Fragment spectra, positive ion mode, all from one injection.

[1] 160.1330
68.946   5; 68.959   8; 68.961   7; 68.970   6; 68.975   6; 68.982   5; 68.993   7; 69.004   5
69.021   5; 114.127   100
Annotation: The ion is C8H18NO2+. Confidence 0.99. Elutes at 7.7 min.
Peaks: 114.127: C7H16N+ loss of CH2O2

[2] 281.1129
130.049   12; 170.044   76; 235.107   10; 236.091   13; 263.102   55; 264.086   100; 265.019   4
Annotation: C13H17N2O5+; most likely C13H16N2O5 as [M+H]+. No structure assigned. Likely class: Carboxylic acids and derivatives. Confidence 0.96. Elutes at 5.4 min.
Structure candidates for C13H16N2O5 [M+H]+, most likely first: 0.22 5-amino-5-oxo-2-[(2-phenoxyacetyl)amino]pentanoic acid, NC(=O)CCC(NC(=O)COc1ccccc1)C(=O)O (in silico) | 0.78 something else
Peaks: 264.086: C13H14NO5+ loss of NH3 | 263.102: C13H15N2O4+ loss of H2O | 236.091: C12H14NO4+ loss of CH3NO | 235.107: C12H15N2O3+ loss of CH2O2 | 170.044: C7H8NO4+ | 130.049: C5H8NO3+

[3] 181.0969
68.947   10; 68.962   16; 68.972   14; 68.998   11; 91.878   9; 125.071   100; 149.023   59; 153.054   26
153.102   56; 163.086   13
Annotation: The ion is C9H13N2O2+. Confidence 0.95. Elutes at 2.0 min.
Peaks: 163.086: C9H11N2O+ loss of H2O | 153.102: C8H13N2O+ loss of CO | 125.071: C6H9N2O+ loss of C3H4O

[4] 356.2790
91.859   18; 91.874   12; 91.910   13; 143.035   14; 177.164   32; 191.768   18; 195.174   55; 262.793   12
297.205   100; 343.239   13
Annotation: The ion is C20H38NO4+. Confidence 0.99. Elutes at 9.3 min.
Peaks: 297.205: C17H29O4+ loss of C3H9N | 195.174: C13H23O+ | 177.164: C13H21+

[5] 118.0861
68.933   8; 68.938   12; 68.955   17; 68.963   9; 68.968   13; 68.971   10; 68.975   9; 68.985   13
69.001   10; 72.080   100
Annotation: The ion is C5H12NO2+. Likely class: Carboxylic acids and derivatives. Confidence 1.00. Elutes at 1.9 min.
Peaks: 72.080: C4H10N+ loss of CH2O2

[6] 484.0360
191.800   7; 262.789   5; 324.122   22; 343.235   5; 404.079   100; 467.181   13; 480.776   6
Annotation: Not annotated. Elutes at 5.4 min.

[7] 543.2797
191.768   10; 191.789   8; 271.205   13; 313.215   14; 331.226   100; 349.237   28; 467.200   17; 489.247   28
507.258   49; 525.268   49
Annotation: The ion is C27H43O11+. Confidence 0.99. Elutes at 7.0 min.
Structure candidates for C27H42O11 [M+H]+, most likely first: 0.28 Cortolone-3-glucuronide, CC12CC(OC3OC(C(=O)O)C(O)C(O)C3O)CCC1CCC1C2C(=O)CC2(C)C1CCC2(O)C(O)CO | 0.17 CC12CCC(OC3OC(C(=O)O)C(O)C(O)C3O)CC1CCC1C2C(=O)CC2(C)C1CCC2(O)C(O)CO | 0.55 something else
Peaks: 525.268: C27H41O10+ loss of H2O | 507.258: C27H39O9+ loss of 2 H2O | 489.247: C27H37O8+ loss of 3 H2O | 349.237: C21H33O4+ | 331.226: C21H31O3+ | 313.215: C21H29O2+ | 271.205: C19H27O+

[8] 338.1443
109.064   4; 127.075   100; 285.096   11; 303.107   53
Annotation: C13H24NO9+; most likely C13H20O9 as [M+NH4]+. No structure assigned. Confidence 0.94. Elutes at 4.2 min.
Peaks: 303.107: C13H19O8+ loss of H2O + NH3 | 285.096: C13H17O7+ loss of 2 H2O + NH3 | 127.075: C7H11O2+ | 109.064: C7H9O+

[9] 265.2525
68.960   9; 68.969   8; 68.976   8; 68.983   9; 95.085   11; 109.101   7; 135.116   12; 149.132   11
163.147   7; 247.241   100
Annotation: The ion is C18H33O+. Confidence 0.99. Elutes at 10.8 min.
Peaks: 247.241: C18H31+ loss of H2O | 163.147: C12H19+ | 149.132: C11H17+ | 135.116: C10H15+ | 109.101: C8H13+ | 95.085: C7H11+

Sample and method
Organism: Homo sapiens
Mass spectrometer: LTQ Orbitrap
Sample metadata: time: 0 min; method: positive ionization, DDA, LTQ Orbitrap; treatment: bilberry (Vaccinium myrtillus) supplement; material: urine
Study: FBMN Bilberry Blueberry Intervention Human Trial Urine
